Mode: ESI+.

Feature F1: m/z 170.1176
79.0545|405 C6H7+ (C3H9NO2 lost)
81.0701|141 C6H9+ (C3H7NO2 lost)
83.0493|47 C5H7O+ (C4H9NO lost)
83.0857|559 C6H11+ (C3H5NO2 lost)
86.0602|130 C4H8NO+ (C5H8O lost)
93.0700|239 C7H9+ (C2H7NO2 lost)
97.1013|1000 C7H13+ (C2H3NO2 lost)
100.0759|71 C5H10NO+ (C4H6O lost)
100.1121|123 C6H14N+ (C3H2O2 lost)
107.0856|953 C8H11+ (CH5NO2 lost)
109.0650|47 C7H9O+ (C2H7NO lost)
109.1012|101 C8H13+ (CH3NO2 lost)
111.0805|59 C7H11O+ (C2H5NO lost)
117.0699|55 C9H9+ (2 H2O + NH3 lost)
124.1122|488 C8H14N+ (CH2O2 lost)
125.0962|899 C8H13O+ (CH3NO lost)
128.0706|63 C6H10NO2+ (C3H6 lost)
135.0805|418 C9H11O+ (H2O + NH3 lost)
142.1228|319 C8H16NO+ (CO lost)
152.1063|152 C9H14NO+ (H2O lost)
153.0911|271 C9H13O2+ (NH3 lost)
170.1176|627 precursor
ID: The ion is C9H16NO2+. Possibly formed in the source. Confidence 1.00. Observed at 5.7 min.

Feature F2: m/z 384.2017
89.0598|274 C4H9O2+
133.0860|298 C6H13O3+
229.1226|219
243.1382|221 C16H19O2+ (C3H11NO5 lost)
257.1174|239 C16H17O3+ (C3H13NO4 lost)
257.1537|260 C17H21O2+ (C2H9NO5 lost)
275.1280|260 C16H19O4+ (C3H11NO3 lost)
285.1487|427 C18H21O3+ (CH9NO4 lost)
289.1437|233 C17H21O4+ (C2H9NO3 lost)
303.1228|411 C17H19O5+ (C2H11NO2 lost)
303.1593|588 C18H23O4+ (CH7NO3 lost)
307.1541|193 C17H23O5+ (C2H7NO2 lost)
313.1435|263 C19H21O4+ (H9NO3 lost)
321.1334|441 C17H21O6+ (C2H9NO lost)
321.1700|337 C18H25O5+ (CH5NO2 lost)
331.1172|311
331.1542|727 C19H23O5+ (2 H2O + NH3 lost)
349.1276|742
349.1650|1000 C19H25O6+ (H2O + NH3 lost)
367.1381|581
367.1761|683 C19H27O7+ (NH3 lost)
384.2047|217 precursor
ID: Ion C19H30NO7+, likely [M+NH4]+ of C19H26O7; structure open. Confidence 0.96. Observed at 5.7 min.

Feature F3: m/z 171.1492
83.0857|126 C6H11+ (C3H8N2O lost)
89.0710|733 C3H9N2O+ (C6H10 lost)
93.0700|43 C7H9+ (C2H10N2O lost)
97.0648|46 C6H9O+ (C3H10N2 lost)
100.1121|104 C6H14N+ (C3H5NO lost)
107.0856|52 C8H11+ (CH8N2O lost)
111.0805|45 C7H11O+ (C2H8N2 lost)
125.0963|40 C8H13O+ (CH6N2 lost)
135.1169|33
171.1493|1000 precursor
ID: Ion C9H19N2O+, likely [M+H]+ of C9H18N2O; structure open. Confidence 0.96. Observed at 5.7 min.

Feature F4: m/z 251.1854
83.0857|42 C6H11+ (C6H16O5 lost)
89.0598|1000 C4H9O2+ (C8H18O3 lost)
101.0962|92 C6H13O+ (C6H14O4 lost)
107.0704|42 C4H11O3+ (C8H16O2 lost)
111.0441|49
133.0860|264 C6H13O3+ (C6H14O2 lost)
137.0961|68
143.0704|48
144.0738|65
145.1224|105 C8H17O2+ (C4H10O3 lost)
161.0812|61
162.0843|90
177.1124|44 C8H17O4+ (C4H10O lost)
195.1228|85 C8H19O5+ (C4H8 lost)
205.1215|57
233.1166|66
251.1852|99 precursor
ID: Level 3: C12H26O5 | [M+H]+ | Tetraethyleneglycol monobutyl ether or isomer | CCCCOCCOCCOCCOCCO. Observed at 5.7 min.

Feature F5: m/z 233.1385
83.0493|168 C5H7O+ (C6H14O4 lost)
97.0648|128 C6H9O+ (C5H12O4 lost)
101.0597|106 C5H9O2+ (C6H12O3 lost)
105.0699|68 C8H9+ (C3H12O5 lost)
111.0441|906 C6H7O2+ (C5H14O3 lost)
115.0753|881 C6H11O2+ (C5H10O3 lost)
123.0804|241 C8H11O+ (C3H10O4 lost)
129.0546|632 C6H9O3+ (C5H12O2 lost)
143.0703|838 C7H11O3+ (C4H10O2 lost)
147.0653|51 C6H11O4+ (C5H10O lost)
151.0754|583 C9H11O2+ (C2H10O3 lost)
161.0809|1000 C7H13O4+ (C4H8O lost)
183.1016|94 C10H15O3+ (CH6O2 lost)
ID: Ion C11H21O5+, likely [M+H]+ of C11H20O5; structure open. Class: Hydroxy acids and derivatives. Confidence 0.99. Observed at 5.7 min.
Possible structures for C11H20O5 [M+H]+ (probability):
  6-O-(4-hydroxybutyl) 1-O-methyl hexanedioate, COC(=O)CCCCC(=O)OCCCCO 0.15
  7-(4-hydroxybutoxy)-7-oxoheptanoic acid, O=C(O)CCCCCC(=O)OCCCCO 0.09
  7-(3-hydroxybutoxy)-7-oxoheptanoic acid, CC(O)CCOC(=O)CCCCCC(=O)O 0.04
  not listed 0.72

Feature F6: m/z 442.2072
297.1490|251 C19H21O3+ (C2H11NO6 lost)
301.1432|313 C18H21O4+ (C3H11NO5 lost)
315.1595|352 C19H23O4+ (C2H9NO5 lost)
325.1433|258 C20H21O4+ (CH11NO5 lost)
329.1385|344 C19H21O5+ (C2H11NO4 lost)
343.1542|587 C20H23O5+ (CH9NO4 lost)
343.1911|223
347.1492|410 C19H23O6+ (C2H9NO3 lost)
361.1272|273
361.1650|725 C20H25O6+ (CH7NO3 lost)
365.1594|294 C19H25O7+ (C2H7NO2 lost)
371.1488|359 C21H23O6+ (H9NO3 lost)
371.1864|243
375.1448|228 C20H23O7+ (CH9NO2 lost)
379.1375|245
379.1756|454 C20H27O7+ (CH5NO2 lost)
389.1595|848 C21H25O7+ (2 H2O + NH3 lost)
389.1985|254
393.1568|228
407.1307|363
407.1704|1000 C21H27O8+ (H2O + NH3 lost)
425.1857|382
ID: Ion C21H32NO9+, likely [M+NH4]+ of C21H28O9; structure open. Confidence 0.96. Observed at 5.8 min.

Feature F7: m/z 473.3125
83.0858|29 C6H11+
100.1121|297 C6H14N+
130.0288|26
133.0285|104 C8H5O2+
149.0233|26 C8H5O3+
182.1539|31 C11H20NO+
209.1650|67 C12H21N2O+
210.1491|109 C12H20NO2+
229.1340|82 C14H17N2O+
230.1177|173 C14H16NO2+
246.1605|38 C14H20N3O+
247.1445|158 C14H19N2O2+
248.1282|30 C14H18NO3+
329.2223|60 C20H29N2O2+ (C6H12N2O2 lost)
346.2492|217 C20H32N3O2+ (C6H9NO2 lost)
355.2147|24
356.1972|83 C20H26N3O3+ (C6H15NO lost)
437.2926|24 C26H37N4O2+ (2 H2O lost)
455.3021|569 C26H39N4O3+ (H2O lost)
473.3130|1000 precursor
ID: Ion C26H41N4O4+, likely [M+H]+ of C26H40N4O4; structure open. Confidence 0.98. Observed at 5.8 min.

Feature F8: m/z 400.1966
191.1066|164 C12H15O2+
231.1380|157 C15H19O2+ (C4H11NO6 lost)
233.1174|189 C14H17O3+ (C5H13NO5 lost)
245.1176|154
259.1331|225 C16H19O3+ (C3H11NO5 lost)
273.1488|304 C17H21O3+ (C2H9NO5 lost)
287.1280|183 C17H19O4+ (C2H11NO4 lost)
291.1593|167 C17H23O4+ (C2H7NO4 lost)
301.1435|400 C18H21O4+ (CH9NO4 lost)
301.1797|172
305.1385|235 C17H21O5+ (C2H9NO3 lost)
319.1542|596 C18H23O5+ (CH7NO3 lost)
329.1381|227 C19H21O5+ (H9NO3 lost)
329.1750|207
337.1279|173 C17H21O7+ (C2H9NO lost)
337.1649|311 C18H25O6+ (CH5NO2 lost)
347.1485|539 C19H23O6+ (2 H2O + NH3 lost)
347.1861|615
365.1222|174
365.1594|1000 C19H25O7+ (H2O + NH3 lost)
365.1977|251
383.1702|365 C19H27O8+ (NH3 lost)
ID: Ion C19H30NO8+, likely [M+NH4]+ of C19H26O8; structure open. Confidence 0.97. Observed at 5.8 min.

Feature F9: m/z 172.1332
81.0700|54 C6H9+ (C3H9NO2 lost)
83.0856|49 C6H11+ (C3H7NO2 lost)
95.0855|70 C7H11+ (C2H7NO2 lost)
109.1012|1000 C8H13+ (CH5NO2 lost)
119.0855|82 C9H11+ (2 H2O + NH3 lost)
137.0960|61 C9H13O+ (H2O + NH3 lost)
155.1066|188 C9H15O2+ (NH3 lost)
ID: Ion C9H18NO2+, likely [M+NH4]+ of C9H14O2; structure open. Confidence 0.83. Observed at 5.8 min.

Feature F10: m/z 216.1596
81.0700|45 C6H9+ (C5H13NO3 lost)
93.0699|61 C7H9+ (C4H13NO3 lost)
95.0855|44 C7H11+ (C4H11NO3 lost)
97.0648|66 C6H9O+ (C5H13NO2 lost)
107.0855|81 C8H11+ (C3H11NO3 lost)
135.1168|306 C10H15+ (CH7NO3 lost)
152.1434|244 C10H18N+ (CH2O2 + H2O lost)
153.1274|178 C10H17O+ (CH5NO2 lost)
163.1118|72 C11H15O+ (2 H2O + NH3 lost)
170.1539|109 C10H20NO+ (CH2O2 lost)
180.1382|123 C11H18NO+ (2 H2O lost)
181.1223|110 C11H17O2+ (H2O + NH3 lost)
198.1488|1000 C11H20NO2+ (H2O lost)
199.1328|43 C11H19O3+ (NH3 lost)
ID: Ion C11H22NO3+, likely [M+H]+ of C11H21NO3; structure open. Confidence 1.00. Observed at 5.9 min.
Possible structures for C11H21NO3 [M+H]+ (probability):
  11-amino-11-oxoundecanoic acid, NC(=O)CCCCCCCCCC(=O)O (in silico) 0.19
  11-amino-2-oxoundecanoic acid, NCCCCCCCCCC(=O)C(=O)O 0.03
  not listed 0.78

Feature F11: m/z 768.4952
81.0701|53 C6H9+
87.0442|215 C4H7O2+
89.0598|1000 C4H9O2+
99.0805|181 C6H11O+
113.0960|47 C7H13O+
131.0705|55 C6H11O3+
133.0860|751 C6H13O3+
143.1067|49 C8H15O2+
177.1123|190 C8H17O4+
283.1751|49 C12H27O7+
751.4659|56
ID: Ion C34H74NO17+, likely [M+NH4]+ of C34H70O17; structure open. Class: Organooxygen compounds. Confidence 0.92. Observed at 5.9 min.
Possible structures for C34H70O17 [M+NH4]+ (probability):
  CCC(CO)(COCCOCCOCCOCCOCCOCCOCCO)COCCOCCOCCOCCOCCOCCOCCO (in silico) 0.07
  CCC(COCCOCCOCCOCCO)(COCCOCCOCCOCCOCCO)COCCOCCOCCOCCOCCO (in silico) 0.04
  not listed 0.89

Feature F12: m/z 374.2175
87.0442|1000 C4H7O2+
89.0598|342 C4H9O2+
107.0857|74 C8H11+
121.0648|244 C8H9O+
133.0860|161 C6H13O3+
135.0805|124 C9H11O+
163.0754|620 C10H11O2+
165.0911|86 C10H13O2+
207.1016|236
250.2659|69
251.1274|93
261.1125|68 C15H17O4+ (C3H15NO3 lost)
268.2768|97
275.1277|67 C16H19O4+ (C2H13NO3 lost)
276.2692|69
279.1229|75 C15H19O5+ (C3H13NO2 lost)
293.1384|121 C16H21O5+ (C2H11NO2 lost)
321.1332|119
321.1697|76 C18H25O5+ (2 H2O + NH3 lost)
339.1438|182
339.1807|119 C18H27O6+ (H2O + NH3 lost)
357.1916|302 C18H29O7+ (NH3 lost)
ID: Ion C18H32NO7+, likely [M+NH4]+ of C18H28O7; structure open. Confidence 0.92. Observed at 5.9 min.
Possible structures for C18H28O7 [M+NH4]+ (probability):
  CC(=O)c1ccc(OCCOCCOCCOCCOCCO)cc1 (in silico) 0.09
  c1ccc2c(c1)OCCOCCOCCOCCOCCOCCO2 0.04
  not listed 0.87

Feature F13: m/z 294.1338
121.0284|1000 C7H5O2+ (C8H15NO3 lost)
121.0647|109 C8H9O+ (C7H11NO4 lost)
123.0440|175 C7H7O2+ (C8H13NO3 lost)
135.0804|134 C9H11O+ (C6H9NO4 lost)
166.1227|140 C10H16NO+ (C5H4O4 lost)
171.0804|55 C12H11O+ (C3H9NO4 lost)
183.0653|226 C9H11O4+ (C6H9NO lost)
189.0910|115 C12H13O2+ (C3H7NO3 lost)
213.0911|75 C14H13O2+ (CH7NO3 lost)
215.1068|44 C14H15O2+ (CH5NO3 lost)
217.0861|482 C13H13O3+ (C2H7NO2 lost)
231.1017|341 C14H15O3+ (CH5NO2 lost)
259.0966|609 C15H15O4+ (H2O + NH3 lost)
277.1072|455 C15H17O5+ (NH3 lost)
ID: The ion is C15H20NO5+. Confidence 1.00. Observed at 5.9 min.

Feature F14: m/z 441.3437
88.1122|87 C5H14N+
100.0757|58 C5H10NO+
100.1121|219 C6H14N+
111.0441|90 C6H7O2+
128.0707|159 C6H10NO2+
170.1540|461 C10H20NO+
182.1540|225 C11H20NO+
197.1645|50 C11H21N2O+
198.1490|932 C11H20NO2+
209.1650|196 C12H21N2O+
210.1490|1000 C12H20NO2+
227.1757|168 C12H23N2O2+
228.1598|116 C12H22NO3+
244.2021|285 C12H26N3O2+ (C11H19NO2 lost)
297.2539|215 C17H33N2O2+ (C6H12N2O2 lost)
314.2805|200 C17H36N3O2+ (C6H9NO2 lost)
336.2283|110
337.2124|218
354.2390|142 C18H32N3O4+ (C5H13N lost)
423.3336|104 C23H43N4O3+ (H2O lost)
424.3172|382 C23H42N3O4+ (NH3 lost)
441.3433|627 precursor
ID: Ion C23H45N4O4+, likely [M+H]+ of C23H44N4O4; structure open. Confidence 0.98. Observed at 5.9 min.

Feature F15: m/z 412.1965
243.1387|156 C16H19O2+ (C4H11NO6 lost)
271.1332|166 C17H19O3+ (C3H11NO5 lost)
285.1490|231 C18H21O3+ (C2H9NO5 lost)
289.1443|144 C17H21O4+ (C3H9NO4 lost)
299.1282|140 C18H19O4+ (C2H11NO4 lost)
303.1596|227 C18H23O4+ (C2H7NO4 lost)
313.1437|342 C19H21O4+ (CH9NO4 lost)
313.1798|126
317.1387|206 C18H21O5+ (C2H9NO3 lost)
331.1543|566 C19H23O5+ (CH7NO3 lost)
331.1904|125
335.1495|141 C18H23O6+ (C2H7NO2 lost)
341.1384|182 C20H21O5+ (H9NO3 lost)
341.1759|123
349.1650|373 C19H25O6+ (CH5NO2 lost)
359.1491|541 C20H23O6+ (2 H2O + NH3 lost)
359.1867|191
363.1448|130 C19H23O7+ (CH7NO lost)
377.1599|1000 C20H25O7+ (H2O + NH3 lost)
377.1984|190
395.1705|581 C20H27O8+ (NH3 lost)
412.1949|142 precursor
ID: Ion C20H30NO8+, likely [M+NH4]+ of C20H26O8; structure open. Confidence 0.99. Observed at 5.9 min.

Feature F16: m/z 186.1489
79.0544|42 C6H7+ (C4H13NO2 lost)
81.0701|89 C6H9+ (C4H11NO2 lost)
88.0758|44 C4H10NO+ (C6H10O lost)
91.0543|250 C7H7+ (C3H13NO2 lost)
93.0700|302 C7H9+ (C3H11NO2 lost)
95.0493|38 C6H7O+ (C4H13NO lost)
95.0856|741 C7H11+ (C3H9NO2 lost)
100.0758|41 C5H10NO+ (C5H10O lost)
107.0856|42 C8H11+ (C2H9NO2 lost)
109.0651|43 C7H9O+ (C3H11NO lost)
109.1013|769 C8H13+ (C2H7NO2 lost)
112.0758|40 C6H10NO+ (C4H10O lost)
112.1122|60 C7H14N+ (C3H6O2 lost)
119.0856|496 C9H11+ (CH9NO2 lost)
133.1013|56 C10H13+ (2 H2O + NH3 lost)
134.0965|138 C9H12N+ (CH8O2 lost)
136.1120|95 C9H14N+ (CH6O2 lost)
137.0962|928 C9H13O+ (CH7NO lost)
154.1227|342 C9H16NO+ (CH4O lost)
186.1490|1000 precursor
ID: The ion is C10H20NO2+. Confidence 1.00. Observed at 5.9 min.

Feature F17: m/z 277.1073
95.0492|56 C6H7O+ (C9H10O4 lost)
121.0285|1000 C7H5O2+ (C8H12O3 lost)
121.0648|108 C8H9O+ (C7H8O4 lost)
123.0441|184 C7H7O2+ (C8H10O3 lost)
135.0806|143 C9H11O+ (C6H6O4 lost)
145.1013|49 C11H13+ (C4H4O5 lost)
157.1016|56 C12H13+ (C3H4O5 lost)
161.0964|67 C11H13O+ (C4H4O4 lost)
171.0805|78 C12H11O+ (C3H6O4 lost)
173.0961|49 C12H13O+ (C3H4O4 lost)
183.0655|121 C9H11O4+ (C6H6O lost)
185.0964|51 C13H13O+ (C2H4O4 lost)
189.0911|177 C12H13O2+ (C3H4O3 lost)
213.0914|76 C14H13O2+ (CH2O2 + H2O lost)
214.1228|81
217.0861|376 C13H13O3+ (C2H4O2 lost)
217.1227|63
231.1018|249 C14H15O3+ (CH2O2 lost)
231.1368|83
259.0971|255 C15H15O4+ (H2O lost)
259.1348|89
277.1093|105 precursor
ID: The ion is C15H17O5+. Confidence 1.00. Observed at 5.9 min.

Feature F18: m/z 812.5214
81.0702|66 C6H9+
87.0442|229 C4H7O2+
89.0598|1000 C4H9O2+
99.0805|166 C6H11O+
113.0961|44 C7H13O+
131.0705|67 C6H11O3+
133.0860|699 C6H13O3+
143.1070|68 C8H15O2+
175.0970|41 C8H15O4+
177.1124|183 C8H17O4+
187.1333|48 C10H19O3+
795.4974|40 C36H75O18+ (NH3 lost)
ID: Ion C36H78NO18+, likely [M+NH4]+ of C36H74O18; structure open. Class: Organooxygen compounds. Confidence 0.91. Observed at 6.0 min.
Possible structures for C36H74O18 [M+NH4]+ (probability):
  CCC(COCCOCCOCCOCCOCCO)(COCCOCCOCCOCCOCCO)COCCOCCOCCOCCOCCO 0.30
  CCC(COCCOCCOCCOCCO)(COCCOCCOCCOCCO)COCCOCCOCCOCCOCCOCCOCCO (in silico) 0.05
  CCC(CO)(COCCOCCOCCOCCOCCOCCOCCO)COCCOCCOCCOCCOCCOCCOCCOCCO (in silico) 0.04
  not listed 0.61

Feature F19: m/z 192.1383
86.0867|111
87.0626|63
87.0901|76
88.0660|64
97.0744|53
99.0900|50
100.0757|59 C5H10NO+ (C7H8 lost)
112.0934|94
114.1091|109
116.1247|211
117.1280|57
119.0492|1000 C8H7O+ (C4H11N lost)
131.1437|79
142.1314|292
160.1420|171
192.1383|835 precursor
ID: The ion is C12H18NO+. Confidence 0.99. Observed at 6.0 min.

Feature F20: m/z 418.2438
87.0442|907 C4H7O2+
89.0598|677 C4H9O2+
93.0700|73 C7H9+
101.0598|79 C5H9O2+
107.0855|108 C8H11+
111.0440|114 C6H7O2+
121.0649|283 C8H9O+
129.0546|152 C6H9O3+
133.0860|389 C6H13O3+
135.0806|150 C9H11O+
147.0655|97 C6H11O4+
163.0755|1000 C10H11O2+
165.0910|125 C10H13O2+
183.1018|95 C10H15O3+
201.1119|250 C10H17O4+
207.1017|481 C12H15O3+
225.1117|80 C12H17O4+ (C8H19NO4 lost)
251.1278|139
295.1536|123
365.1592|74
383.2153|73
401.2180|448 C20H33O8+ (NH3 lost)
ID: Ion C20H36NO8+, likely [M+NH4]+ of C20H32O8; structure open. Confidence 0.92. Observed at 6.0 min.

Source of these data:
Source given for the study: environmental samples
MS platform: Q Exactive
Study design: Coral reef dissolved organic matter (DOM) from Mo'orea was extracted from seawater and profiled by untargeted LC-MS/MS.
Setting: coral reef, Mo'orea
Material: seawater DOM (PPL extract)
Method: Q Exactive LC-MS/MS, PPL extract
Project: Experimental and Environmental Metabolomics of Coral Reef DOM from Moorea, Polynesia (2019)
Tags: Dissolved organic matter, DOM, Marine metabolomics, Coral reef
